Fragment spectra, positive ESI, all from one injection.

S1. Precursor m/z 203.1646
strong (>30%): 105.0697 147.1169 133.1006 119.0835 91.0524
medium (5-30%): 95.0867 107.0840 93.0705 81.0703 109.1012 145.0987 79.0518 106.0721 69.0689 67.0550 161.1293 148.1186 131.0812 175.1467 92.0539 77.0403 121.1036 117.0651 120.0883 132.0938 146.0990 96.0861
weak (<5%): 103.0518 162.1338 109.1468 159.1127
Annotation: Ion formula C11H23O3+; adduct and structure open. (p = 0.97). Observed at 959 s.
Peaks: 119.0835 C9H11+ (loss of C2H12O3); 109.1012 C8H13+ (loss of C3H10O3); 107.0840 C8H11+ (loss of C3H12O3); 105.0697 C8H9+ (loss of C3H14O3); 95.0867 C7H11+; 93.0705 C7H9+; 91.0524 C7H7+; 81.0703 C6H9+; 77.0403 C6H5+; 69.0689 C5H9+; 67.0550 C5H7+

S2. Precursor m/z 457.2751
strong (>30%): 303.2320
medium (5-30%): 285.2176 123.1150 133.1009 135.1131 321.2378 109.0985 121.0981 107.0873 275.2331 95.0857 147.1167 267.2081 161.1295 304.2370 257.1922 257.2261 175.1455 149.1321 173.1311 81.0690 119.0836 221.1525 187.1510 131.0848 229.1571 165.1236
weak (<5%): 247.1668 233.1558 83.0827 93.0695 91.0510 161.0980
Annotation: C24H41O8+; most likely C24H40O8 as [M+H]+. No structure assigned. Class: Prenol lipids. (p = 0.93). Observed at 1056 s.
Peaks: 303.2320 C20H31O2+; 257.2261 C19H29+; 247.1668 C16H23O2+; 233.1558 C15H21O2+; 229.1571 C16H21O+; 221.1525 C14H21O2+; 173.1311 C13H17+; 149.1321 C11H17+; 147.1167 C11H15+; 131.0848 C10H11+; 123.1150 C9H15+; 119.0836 C9H11+; 95.0857 C7H11+; 93.0695 C7H9+; 81.0690 C6H9+

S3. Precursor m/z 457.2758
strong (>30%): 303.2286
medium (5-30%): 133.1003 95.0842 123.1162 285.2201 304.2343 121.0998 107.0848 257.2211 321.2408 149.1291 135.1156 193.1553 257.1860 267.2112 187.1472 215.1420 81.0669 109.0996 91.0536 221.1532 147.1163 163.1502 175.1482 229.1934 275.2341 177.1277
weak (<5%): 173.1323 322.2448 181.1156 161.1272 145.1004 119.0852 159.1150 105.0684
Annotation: C24H41O8+; most likely C24H40O8 as [M+H]+. No structure assigned. Class: Prenol lipids. (p = 0.93). Observed at 1058 s.
Peaks: 321.2408 C20H33O3+; 303.2286 C20H31O2+; 275.2341 C19H31O+; 229.1934 C17H25+; 221.1532 C14H21O2+; 215.1420 C15H19O+; 187.1472 C14H19+; 177.1277 C12H17O+; 175.1482 C13H19+; 173.1323 C13H17+; 159.1150 C12H15+; 147.1163 C11H15+; 145.1004 C11H13+; 135.1156 C10H15+; 123.1162 C9H15+; 119.0852 C9H11+; 109.0996 C8H13+; 107.0848 C8H11+; 105.0684 C8H9+; 95.0842 C7H11+; 91.0536 C7H7+

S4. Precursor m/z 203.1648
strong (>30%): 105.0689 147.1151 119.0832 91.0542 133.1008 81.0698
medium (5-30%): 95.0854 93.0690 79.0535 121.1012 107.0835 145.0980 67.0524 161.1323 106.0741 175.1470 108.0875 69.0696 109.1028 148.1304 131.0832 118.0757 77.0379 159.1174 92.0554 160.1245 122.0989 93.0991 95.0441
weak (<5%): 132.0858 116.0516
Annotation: Ion formula C11H23O3+; adduct and structure open. (p = 0.97). Observed at 959 s.
Peaks: 109.1028 C8H13+ (loss of C3H10O3); 105.0689 C8H9+ (loss of C3H14O3); 95.0854 C7H11+; 93.0690 C7H9+; 91.0542 C7H7+; 81.0698 C6H9+; 79.0535 C6H7+; 77.0379 C6H5+; 69.0696 C5H9+; 67.0524 C5H7+

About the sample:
Organism: Eremophila enata
Acquired on: micrOTOF-Q II
Study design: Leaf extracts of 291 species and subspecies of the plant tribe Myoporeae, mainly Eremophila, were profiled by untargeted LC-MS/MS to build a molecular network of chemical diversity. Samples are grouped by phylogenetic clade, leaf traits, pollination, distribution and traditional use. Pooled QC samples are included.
Sample metadata: phylogenetic clade: h12; material: leaf extract; setting: eremean
Study: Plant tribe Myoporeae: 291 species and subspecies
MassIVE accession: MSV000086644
